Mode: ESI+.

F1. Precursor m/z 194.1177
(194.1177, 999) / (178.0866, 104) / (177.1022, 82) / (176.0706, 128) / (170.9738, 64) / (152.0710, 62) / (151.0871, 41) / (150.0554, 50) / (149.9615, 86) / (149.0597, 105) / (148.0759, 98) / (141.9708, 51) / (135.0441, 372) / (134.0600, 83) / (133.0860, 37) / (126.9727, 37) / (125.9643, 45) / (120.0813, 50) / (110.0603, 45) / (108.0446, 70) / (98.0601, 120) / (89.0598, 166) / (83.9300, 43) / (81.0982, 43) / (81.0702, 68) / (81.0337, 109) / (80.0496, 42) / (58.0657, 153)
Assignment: Composition C11H16NO2+; not identified further. Elutes at 1.0 min.
Chance of each structure: (3-carboxyphenyl)methyl-trimethylazanium, C[N+](C)(C)Cc1cccc(C(=O)O)c1 as [M]+ 21%; (4-carboxyphenyl)methyl-trimethylazanium, C[N+](C)(C)Cc1ccc(C(=O)O)cc1 as [M]+ 15%; 1,3-Benzodioxolylbutanamine, CCC(N)Cc1ccc2c(c1)OCO2 as [M+H]+ 8%; C[N+](C)(C)Cc1ccc2c(c1)OCO2 as [M]+ (in silico) 3%; something else 53%
Assigned peaks: 58.0657: C3H8N+; 80.0496: C5H6N+; 81.0337: C5H5O+; 81.0702: C6H9+; 98.0601: C5H8NO+ (loss of C6H8O); 108.0446: C6H6NO+ (loss of C5H10O); 110.0603: C6H8NO+ (loss of C5H8O); 120.0813: C8H10N+ (loss of C3H6O2); 134.0600: C8H8NO+ (loss of C3H8O); 135.0441: C8H7O2+ (loss of C3H9N); 148.0759: C9H10NO+ (loss of C2H6O); 149.0597: C9H9O2+ (loss of C2H7N); 150.0554: C8H8NO2+ (loss of C3H8); 152.0710: C8H10NO2+ (loss of C3H6); 178.0866: C10H12NO2+ (loss of CH4); 194.1177: C11H16NO2+ precursor

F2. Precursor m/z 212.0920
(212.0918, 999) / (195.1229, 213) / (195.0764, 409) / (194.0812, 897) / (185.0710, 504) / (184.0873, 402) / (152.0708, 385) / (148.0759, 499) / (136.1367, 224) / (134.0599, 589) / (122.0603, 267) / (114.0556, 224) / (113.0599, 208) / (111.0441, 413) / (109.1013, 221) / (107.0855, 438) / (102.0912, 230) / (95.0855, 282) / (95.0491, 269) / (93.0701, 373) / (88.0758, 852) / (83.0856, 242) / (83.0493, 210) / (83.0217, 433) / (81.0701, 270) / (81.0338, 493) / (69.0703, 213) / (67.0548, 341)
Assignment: Composition C10H14NO4+; not identified further. Elutes at 1.1 min.
Assigned peaks: 67.0548: C5H7+; 69.0703: C5H9+; 81.0338: C5H5O+; 81.0701: C6H9+; 83.0493: C5H7O+; 83.0856: C6H11+; 88.0758: C4H10NO+; 93.0701: C7H9+; 95.0491: C6H7O+; 95.0855: C7H11+; 107.0855: C8H11+; 109.1013: C8H13+; 111.0441: C6H7O2+; 113.0599: C6H9O2+ (loss of C4H5NO2); 114.0556: C5H8NO2+ (loss of C5H6O2); 122.0603: C7H8NO+ (loss of C3H6O3); 134.0599: C8H8NO+ (loss of C2H6O3); 148.0759: C9H10NO+ (loss of CH2O2 + H2O); 152.0708: C8H10NO2+ (loss of C2H4O2); 194.0812: C10H12NO3+ (loss of H2O); 212.0918: C10H14NO4+ precursor

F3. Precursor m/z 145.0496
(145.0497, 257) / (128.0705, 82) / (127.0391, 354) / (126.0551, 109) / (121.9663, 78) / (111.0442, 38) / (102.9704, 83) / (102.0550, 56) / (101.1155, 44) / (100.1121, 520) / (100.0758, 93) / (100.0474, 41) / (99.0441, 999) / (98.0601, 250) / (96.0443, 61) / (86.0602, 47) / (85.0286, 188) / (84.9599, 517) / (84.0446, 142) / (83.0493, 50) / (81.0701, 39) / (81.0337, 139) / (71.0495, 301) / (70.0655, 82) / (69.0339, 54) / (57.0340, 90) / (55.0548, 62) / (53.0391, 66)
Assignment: Composition C6H9O4+; not identified further. Elutes at 1.2 min.
Assigned peaks: 53.0391: C4H5+ (loss of C2H4O4); 55.0548: C4H7+ (loss of C2H2O4); 57.0340: C3H5O+ (loss of C3H4O3); 69.0339: C4H5O+ (loss of C2H4O3); 71.0495: C4H7O+ (loss of C2H2O3); 81.0337: C5H5O+ (loss of CH2O2 + H2O); 83.0493: C5H7O+ (loss of CH2O3); 85.0286: C4H5O2+ (loss of C2H4O2); 99.0441: C5H7O2+ (loss of CH2O2); 127.0391: C6H7O3+ (loss of H2O); 145.0497: C6H9O4+ precursor

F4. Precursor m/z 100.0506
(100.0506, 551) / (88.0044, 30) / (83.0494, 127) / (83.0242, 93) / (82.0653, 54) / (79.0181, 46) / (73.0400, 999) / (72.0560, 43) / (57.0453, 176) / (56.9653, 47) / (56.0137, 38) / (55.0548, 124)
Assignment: Likely formula C3H5N3O ([M+H]+, ion C3H6N3O+). Elutes at 1.4 min.
Chance of each structure for C3H5N3O [M+H]+: cyanomethylurea, N#CCNC(N)=O 13%; 5-amino-1H-imidazol-4-ol, Nc1[nH]cnc1O 7%; N=C1OC(=N)C1N (in silico) 6%; 4-amino-1,3-dihydroimidazol-2-one, Nc1c[nH]c(=O)[nH]1 5%; 2,5-dihydro-1H-1,3,5-triazin-6-one, O=C1NC=NCN1 5%; something else 64%
Assigned peaks: 57.0453: C2H5N2+ (loss of HNCO); 73.0400: C2H5N2O+ (loss of HCN); 83.0242: C3H3N2O+ (loss of NH3); 100.0506: C3H6N3O+ precursor

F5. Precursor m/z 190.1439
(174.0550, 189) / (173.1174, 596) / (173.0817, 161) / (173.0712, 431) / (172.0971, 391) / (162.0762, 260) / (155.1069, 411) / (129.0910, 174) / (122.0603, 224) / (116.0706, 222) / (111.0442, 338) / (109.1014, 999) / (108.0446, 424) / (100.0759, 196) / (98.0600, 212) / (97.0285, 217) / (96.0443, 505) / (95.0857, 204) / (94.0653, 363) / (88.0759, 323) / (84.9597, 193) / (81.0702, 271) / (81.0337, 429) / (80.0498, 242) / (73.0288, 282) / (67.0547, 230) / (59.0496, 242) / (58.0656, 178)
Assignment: Composition C9H20NO3+; not identified further. Elutes at 1.0 min.
Assigned peaks: 59.0496: C3H7O+; 67.0547: C5H7+; 73.0288: C3H5O2+; 81.0337: C5H5O+; 81.0702: C6H9+; 95.0857: C7H11+ (loss of C2H9NO3); 97.0285: C5H5O2+ (loss of C4H15NO); 109.1014: C8H13+ (loss of CH7NO3); 129.0910: C7H13O2+ (loss of C2H7NO); 155.1069: C9H15O2+ (loss of H2O + NH3); 173.1174: C9H17O3+ (loss of NH3)

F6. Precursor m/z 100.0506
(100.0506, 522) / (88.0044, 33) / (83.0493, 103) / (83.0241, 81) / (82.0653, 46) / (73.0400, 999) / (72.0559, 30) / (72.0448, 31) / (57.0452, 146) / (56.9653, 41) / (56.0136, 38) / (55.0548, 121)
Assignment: Likely formula C3H5N3O ([M+H]+, ion C3H6N3O+). Elutes at 1.3 min.
Chance of each structure for C3H5N3O [M+H]+: cyanomethylurea, N#CCNC(N)=O 13%; 5-amino-1H-imidazol-4-ol, Nc1[nH]cnc1O 7%; N=C1OC(=N)C1N (in silico) 6%; 4-amino-1,3-dihydroimidazol-2-one, Nc1c[nH]c(=O)[nH]1 5%; 2,5-dihydro-1H-1,3,5-triazin-6-one, O=C1NC=NCN1 5%; something else 64%
Assigned peaks: 57.0452: C2H5N2+ (loss of HNCO); 73.0400: C2H5N2O+ (loss of HCN); 83.0241: C3H3N2O+ (loss of NH3); 100.0506: C3H6N3O+ precursor

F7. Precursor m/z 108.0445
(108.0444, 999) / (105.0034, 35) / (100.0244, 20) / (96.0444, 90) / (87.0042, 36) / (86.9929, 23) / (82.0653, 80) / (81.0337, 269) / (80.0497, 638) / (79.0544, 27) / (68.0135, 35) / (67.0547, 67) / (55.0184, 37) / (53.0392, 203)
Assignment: Composition C6H6NO+; not identified further. Elutes at 1.5 min.
Chance of each structure: 3-amino-4-hydroxycyclohexa-2,5-dien-1-one, NC1=CC(=O)C=CC1O as [M+H-H2O]+ 9%; Pyridine-3-carbaldehyde, O=Cc1cccnc1 as [M+H]+ 5%; something else 86%
Assigned peaks: 53.0392: C4H5+ (loss of C2HNO); 55.0184: C3H3O+ (loss of C3H3N); 68.0135: C3H2NO+ (loss of C3H4); 80.0497: C5H6N+ (loss of CO); 81.0337: C5H5O+ (loss of HCN); 108.0444: C6H6NO+ precursor

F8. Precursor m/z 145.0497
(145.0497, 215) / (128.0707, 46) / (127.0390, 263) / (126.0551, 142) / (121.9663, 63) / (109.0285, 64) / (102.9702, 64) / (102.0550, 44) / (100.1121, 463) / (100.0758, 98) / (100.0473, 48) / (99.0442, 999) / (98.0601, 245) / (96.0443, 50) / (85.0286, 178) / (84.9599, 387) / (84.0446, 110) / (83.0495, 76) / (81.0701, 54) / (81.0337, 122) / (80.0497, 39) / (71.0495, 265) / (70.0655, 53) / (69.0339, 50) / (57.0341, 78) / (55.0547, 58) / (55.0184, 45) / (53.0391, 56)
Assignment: Composition C6H9O4+; not identified further. Elutes at 1.7 min.
Assigned peaks: 53.0391: C4H5+ (loss of C2H4O4); 55.0184: C3H3O+ (loss of C3H6O3); 55.0547: C4H7+ (loss of C2H2O4); 57.0341: C3H5O+ (loss of C3H4O3); 69.0339: C4H5O+ (loss of C2H4O3); 71.0495: C4H7O+ (loss of C2H2O3); 81.0337: C5H5O+ (loss of CH2O2 + H2O); 83.0495: C5H7O+ (loss of CH2O3); 85.0286: C4H5O2+ (loss of C2H4O2); 99.0442: C5H7O2+ (loss of CH2O2); 109.0285: C6H5O2+ (loss of 2 H2O); 127.0390: C6H7O3+ (loss of H2O); 145.0497: C6H9O4+ precursor

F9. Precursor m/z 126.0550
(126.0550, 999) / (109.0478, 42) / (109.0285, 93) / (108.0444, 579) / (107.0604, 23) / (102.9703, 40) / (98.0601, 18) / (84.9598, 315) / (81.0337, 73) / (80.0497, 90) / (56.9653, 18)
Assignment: Likely formula C6H7NO2 ([M+H]+, ion C6H8NO2+). Elutes at 1.4 min.
Chance of each structure for C6H7NO2 [M+H]+: 4-aminobenzene-1,3-diol, Nc1ccc(O)cc1O 6%; 4-Aminocatechol, Nc1ccc(O)c(O)c1 6%; 3-aminobenzene-1,2-diol, Nc1cccc(O)c1O 6%; 2-aminobenzene-1,3-diol, Nc1c(O)cccc1O 5%; aminohydroquinone, Nc1cc(O)ccc1O 4%; something else 73%
Assigned peaks: 80.0497: C5H6N+ (loss of CH2O2); 81.0337: C5H5O+ (loss of CH3NO); 108.0444: C6H6NO+ (loss of H2O); 109.0285: C6H5O2+ (loss of NH3); 126.0550: C6H8NO2+ precursor

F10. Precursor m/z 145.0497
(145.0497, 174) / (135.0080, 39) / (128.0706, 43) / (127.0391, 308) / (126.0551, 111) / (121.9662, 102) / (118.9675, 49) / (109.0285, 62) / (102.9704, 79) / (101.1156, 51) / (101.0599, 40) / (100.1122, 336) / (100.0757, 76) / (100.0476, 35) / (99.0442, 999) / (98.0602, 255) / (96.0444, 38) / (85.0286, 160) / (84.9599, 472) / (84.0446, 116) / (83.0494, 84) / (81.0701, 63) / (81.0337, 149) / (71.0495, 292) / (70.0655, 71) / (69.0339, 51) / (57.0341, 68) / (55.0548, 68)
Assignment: Composition C6H9O4+; not identified further. Elutes at 1.5 min.
Assigned peaks: 55.0548: C4H7+ (loss of C2H2O4); 57.0341: C3H5O+ (loss of C3H4O3); 69.0339: C4H5O+ (loss of C2H4O3); 71.0495: C4H7O+ (loss of C2H2O3); 81.0337: C5H5O+ (loss of CH2O2 + H2O); 83.0494: C5H7O+ (loss of CH2O3); 85.0286: C4H5O2+ (loss of C2H4O2); 99.0442: C5H7O2+ (loss of CH2O2); 109.0285: C6H5O2+ (loss of 2 H2O); 127.0391: C6H7O3+ (loss of H2O); 145.0497: C6H9O4+ precursor

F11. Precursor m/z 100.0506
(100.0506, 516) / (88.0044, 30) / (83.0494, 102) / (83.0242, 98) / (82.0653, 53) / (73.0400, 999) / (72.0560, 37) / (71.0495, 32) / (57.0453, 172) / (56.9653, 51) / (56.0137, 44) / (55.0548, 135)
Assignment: Likely formula C3H5N3O ([M+H]+, ion C3H6N3O+). Elutes at 1.1 min.
Chance of each structure for C3H5N3O [M+H]+: cyanomethylurea, N#CCNC(N)=O 13%; 5-amino-1H-imidazol-4-ol, Nc1[nH]cnc1O 7%; N=C1OC(=N)C1N (in silico) 6%; 4-amino-1,3-dihydroimidazol-2-one, Nc1c[nH]c(=O)[nH]1 5%; 2,5-dihydro-1H-1,3,5-triazin-6-one, O=C1NC=NCN1 5%; something else 64%
Assigned peaks: 56.0137: C2H2NO+ (loss of CH4N2); 57.0453: C2H5N2+ (loss of HNCO); 73.0400: C2H5N2O+ (loss of HCN); 83.0242: C3H3N2O+ (loss of NH3); 100.0506: C3H6N3O+ precursor

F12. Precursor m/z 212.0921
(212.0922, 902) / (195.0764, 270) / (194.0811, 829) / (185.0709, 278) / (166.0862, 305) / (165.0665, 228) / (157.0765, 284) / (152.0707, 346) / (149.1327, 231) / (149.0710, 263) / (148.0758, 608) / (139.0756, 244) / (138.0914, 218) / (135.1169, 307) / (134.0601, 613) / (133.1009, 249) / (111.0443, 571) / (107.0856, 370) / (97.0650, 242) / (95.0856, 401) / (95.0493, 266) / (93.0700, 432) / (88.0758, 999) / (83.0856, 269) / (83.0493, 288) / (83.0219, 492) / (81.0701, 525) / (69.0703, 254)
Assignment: Composition C10H14NO4+; not identified further. Elutes at 1.6 min.
Chance of each structure for C10H13NO4 [M+H]+: 4-[2-formyl-5-(hydroxymethyl)pyrrol-1-yl]butanoic acid, O=Cc1ccc(CO)n1CCCC(=O)O 8%; 2-pyrrol-1-ylhexanedioic acid, O=C(O)CCCC(C(=O)O)n1cccc1 5%; something else 87%
Assigned peaks: 69.0703: C5H9+; 81.0701: C6H9+; 83.0493: C5H7O+; 83.0856: C6H11+; 88.0758: C4H10NO+; 93.0700: C7H9+; 95.0493: C6H7O+; 95.0856: C7H11+; 97.0650: C6H9O+; 107.0856: C8H11+; 111.0443: C6H7O2+; 134.0601: C8H8NO+ (loss of C2H6O3); 138.0914: C8H12NO+ (loss of C2H2O3); 139.0756: C8H11O2+ (loss of C2H3NO2); 148.0758: C9H10NO+ (loss of CH2O2 + H2O); 152.0707: C8H10NO2+ (loss of C2H4O2); 166.0862: C9H12NO2+ (loss of CH2O2); 194.0811: C10H12NO3+ (loss of H2O); 212.0922: C10H14NO4+ precursor

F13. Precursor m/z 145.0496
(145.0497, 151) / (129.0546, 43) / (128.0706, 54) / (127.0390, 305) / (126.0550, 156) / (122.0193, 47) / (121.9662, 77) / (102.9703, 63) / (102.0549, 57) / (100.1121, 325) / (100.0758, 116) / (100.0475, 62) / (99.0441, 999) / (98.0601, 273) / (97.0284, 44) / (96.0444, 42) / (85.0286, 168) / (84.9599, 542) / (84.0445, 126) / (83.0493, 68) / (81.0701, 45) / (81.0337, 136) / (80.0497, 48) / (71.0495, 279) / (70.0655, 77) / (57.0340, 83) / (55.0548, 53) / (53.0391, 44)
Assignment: Composition C6H9O4+; not identified further. Elutes at 1.3 min.
Assigned peaks: 53.0391: C4H5+ (loss of C2H4O4); 55.0548: C4H7+ (loss of C2H2O4); 57.0340: C3H5O+ (loss of C3H4O3); 71.0495: C4H7O+ (loss of C2H2O3); 81.0337: C5H5O+ (loss of CH2O2 + H2O); 83.0493: C5H7O+ (loss of CH2O3); 85.0286: C4H5O2+ (loss of C2H4O2); 97.0284: C5H5O2+ (loss of CH4O2); 99.0441: C5H7O2+ (loss of CH2O2); 127.0390: C6H7O3+ (loss of H2O); 145.0497: C6H9O4+ precursor

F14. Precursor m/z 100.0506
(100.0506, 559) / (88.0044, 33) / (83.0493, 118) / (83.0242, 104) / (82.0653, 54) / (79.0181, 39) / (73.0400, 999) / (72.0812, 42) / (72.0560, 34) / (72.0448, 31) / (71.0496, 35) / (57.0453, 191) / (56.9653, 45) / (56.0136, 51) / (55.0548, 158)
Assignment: Likely formula C3H5N3O ([M+H]+, ion C3H6N3O+). Elutes at 1.6 min.
Chance of each structure for C3H5N3O [M+H]+: cyanomethylurea, N#CCNC(N)=O 13%; 5-amino-1H-imidazol-4-ol, Nc1[nH]cnc1O 7%; N=C1OC(=N)C1N (in silico) 6%; 4-amino-1,3-dihydroimidazol-2-one, Nc1c[nH]c(=O)[nH]1 5%; 2,5-dihydro-1H-1,3,5-triazin-6-one, O=C1NC=NCN1 5%; something else 64%
Assigned peaks: 56.0136: C2H2NO+ (loss of CH4N2); 57.0453: C2H5N2+ (loss of HNCO); 73.0400: C2H5N2O+ (loss of HCN); 83.0242: C3H3N2O+ (loss of NH3); 100.0506: C3H6N3O+ precursor

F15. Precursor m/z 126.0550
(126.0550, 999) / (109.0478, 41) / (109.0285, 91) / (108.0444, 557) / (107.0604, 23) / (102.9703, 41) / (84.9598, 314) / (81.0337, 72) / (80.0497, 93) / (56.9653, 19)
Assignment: Likely formula C6H7NO2 ([M+H]+, ion C6H8NO2+). Likely class: Phenols. Elutes at 1.7 min.
Chance of each structure for C6H7NO2 [M+H]+: 4-aminobenzene-1,3-diol, Nc1ccc(O)cc1O 11%; 4-Aminocatechol, Nc1ccc(O)c(O)c1 11%; 3-aminobenzene-1,2-diol, Nc1cccc(O)c1O 7%; 2-aminobenzene-1,3-diol, Nc1c(O)cccc1O 5%; aminohydroquinone, Nc1cc(O)ccc1O 4%; something else 62%
Assigned peaks: 80.0497: C5H6N+ (loss of CH2O2); 81.0337: C5H5O+ (loss of CH3NO); 108.0444: C6H6NO+ (loss of H2O); 109.0285: C6H5O2+ (loss of NH3); 126.0550: C6H8NO2+ precursor

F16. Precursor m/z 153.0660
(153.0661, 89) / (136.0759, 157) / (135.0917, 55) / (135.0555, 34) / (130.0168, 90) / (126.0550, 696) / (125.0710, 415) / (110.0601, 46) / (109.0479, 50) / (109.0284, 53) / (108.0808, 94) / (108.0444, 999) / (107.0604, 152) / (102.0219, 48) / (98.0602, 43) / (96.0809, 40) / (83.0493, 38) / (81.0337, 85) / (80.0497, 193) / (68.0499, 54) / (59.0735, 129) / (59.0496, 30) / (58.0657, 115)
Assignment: Likely formula C7H8N2O2 ([M+H]+, ion C7H9N2O2+). Elutes at 1.2 min.
Assigned peaks: 68.0499: C4H6N+ (loss of C3H3NO2); 80.0497: C5H6N+ (loss of C2H3NO2); 81.0337: C5H5O+ (loss of C2H4N2O); 98.0602: C5H8NO+ (loss of C2HNO); 107.0604: C6H7N2+ (loss of CH2O2); 108.0444: C6H6NO+ (loss of CH3NO); 109.0284: C6H5O2+ (loss of CH4N2); 110.0601: C6H8NO+ (loss of HNCO); 125.0710: C6H9N2O+ (loss of CO); 126.0550: C6H8NO2+ (loss of HCN); 153.0661: C7H9N2O2+ precursor

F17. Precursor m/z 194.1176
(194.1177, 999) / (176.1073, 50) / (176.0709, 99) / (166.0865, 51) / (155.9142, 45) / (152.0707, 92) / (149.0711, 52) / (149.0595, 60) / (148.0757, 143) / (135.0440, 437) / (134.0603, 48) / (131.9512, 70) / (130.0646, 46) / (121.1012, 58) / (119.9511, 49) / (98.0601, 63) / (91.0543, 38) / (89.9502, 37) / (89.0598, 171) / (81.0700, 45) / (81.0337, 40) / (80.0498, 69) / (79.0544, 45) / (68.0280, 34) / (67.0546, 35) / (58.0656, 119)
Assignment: Composition C11H16NO2+; not identified further. Elutes at 1.4 min.
Chance of each structure: (3-carboxyphenyl)methyl-trimethylazanium, C[N+](C)(C)Cc1cccc(C(=O)O)c1 as [M]+ 21%; (4-carboxyphenyl)methyl-trimethylazanium, C[N+](C)(C)Cc1ccc(C(=O)O)cc1 as [M]+ 15%; 1,3-Benzodioxolylbutanamine, CCC(N)Cc1ccc2c(c1)OCO2 as [M+H]+ 8%; C[N+](C)(C)Cc1ccc2c(c1)OCO2 as [M]+ (in silico) 3%; something else 53%
Assigned peaks: 58.0656: C3H8N+; 67.0546: C5H7+; 79.0544: C6H7+; 80.0498: C5H6N+; 81.0337: C5H5O+; 81.0700: C6H9+; 91.0543: C7H7+; 98.0601: C5H8NO+ (loss of C6H8O); 121.1012: C9H13+ (loss of C2H3NO2); 130.0646: C9H8N+ (loss of C2H8O2); 134.0603: C8H8NO+ (loss of C3H8O); 135.0440: C8H7O2+ (loss of C3H9N); 148.0757: C9H10NO+ (loss of C2H6O); 149.0595: C9H9O2+ (loss of C2H7N); 152.0707: C8H10NO2+ (loss of C3H6); 166.0865: C9H12NO2+ (loss of C2H4); 176.1073: C11H14NO+ (loss of H2O); 194.1177: C11H16NO2+ precursor

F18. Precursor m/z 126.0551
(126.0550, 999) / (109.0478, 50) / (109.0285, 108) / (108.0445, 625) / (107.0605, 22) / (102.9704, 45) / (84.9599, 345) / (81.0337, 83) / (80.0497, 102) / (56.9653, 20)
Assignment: Likely formula C6H7NO2 ([M+H]+, ion C6H8NO2+). Elutes at 1.5 min.
Chance of each structure for C6H7NO2 [M+H]+: 4-aminobenzene-1,3-diol, Nc1ccc(O)cc1O 11%; 4-Aminocatechol, Nc1ccc(O)c(O)c1 11%; 3-aminobenzene-1,2-diol, Nc1cccc(O)c1O 7%; 2-aminobenzene-1,3-diol, Nc1c(O)cccc1O 5%; aminohydroquinone, Nc1cc(O)ccc1O 4%; something else 62%
Assigned peaks: 80.0497: C5H6N+ (loss of CH2O2); 81.0337: C5H5O+ (loss of CH3NO); 108.0445: C6H6NO+ (loss of H2O); 109.0285: C6H5O2+ (loss of NH3); 126.0550: C6H8NO2+ precursor

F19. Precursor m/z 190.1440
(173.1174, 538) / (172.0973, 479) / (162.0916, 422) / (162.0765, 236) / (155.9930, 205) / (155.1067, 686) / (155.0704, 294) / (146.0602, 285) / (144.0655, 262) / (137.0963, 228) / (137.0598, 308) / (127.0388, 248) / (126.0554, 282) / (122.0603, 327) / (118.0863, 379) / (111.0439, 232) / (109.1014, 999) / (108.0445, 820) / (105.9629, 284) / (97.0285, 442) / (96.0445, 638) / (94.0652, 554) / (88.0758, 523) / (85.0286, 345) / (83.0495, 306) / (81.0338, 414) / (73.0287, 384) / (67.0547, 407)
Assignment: Composition C9H20NO3+; not identified further. Elutes at 1.6 min.
Assigned peaks: 67.0547: C5H7+; 73.0287: C3H5O2+; 81.0338: C5H5O+; 83.0495: C5H7O+; 85.0286: C4H5O2+; 97.0285: C5H5O2+ (loss of C4H15NO); 109.1014: C8H13+ (loss of CH7NO3); 137.0963: C9H13O+ (loss of 2 H2O + NH3); 155.1067: C9H15O2+ (loss of H2O + NH3); 173.1174: C9H17O3+ (loss of NH3)

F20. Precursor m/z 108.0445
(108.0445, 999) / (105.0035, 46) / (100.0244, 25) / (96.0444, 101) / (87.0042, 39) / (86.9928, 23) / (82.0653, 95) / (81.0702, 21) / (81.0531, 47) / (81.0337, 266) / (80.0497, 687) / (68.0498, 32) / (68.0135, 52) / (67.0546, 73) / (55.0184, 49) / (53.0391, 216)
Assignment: Composition C6H6NO+; not identified further. Elutes at 1.2 min.
Chance of each structure: 3-amino-4-hydroxycyclohexa-2,5-dien-1-one, NC1=CC(=O)C=CC1O as [M+H-H2O]+ 18%; Pyridine-3-carbaldehyde, O=Cc1cccnc1 as [M+H]+ 5%; something else 77%
Assigned peaks: 53.0391: C4H5+ (loss of C2HNO); 55.0184: C3H3O+ (loss of C3H3N); 68.0135: C3H2NO+ (loss of C3H4); 80.0497: C5H6N+ (loss of CO); 81.0337: C5H5O+ (loss of HCN); 108.0445: C6H6NO+ precursor

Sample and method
Acquired on: Q Exactive
Study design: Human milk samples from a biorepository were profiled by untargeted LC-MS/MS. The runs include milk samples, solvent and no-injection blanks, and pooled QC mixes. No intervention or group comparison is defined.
Run type: blank
Method: no injection blank
Repository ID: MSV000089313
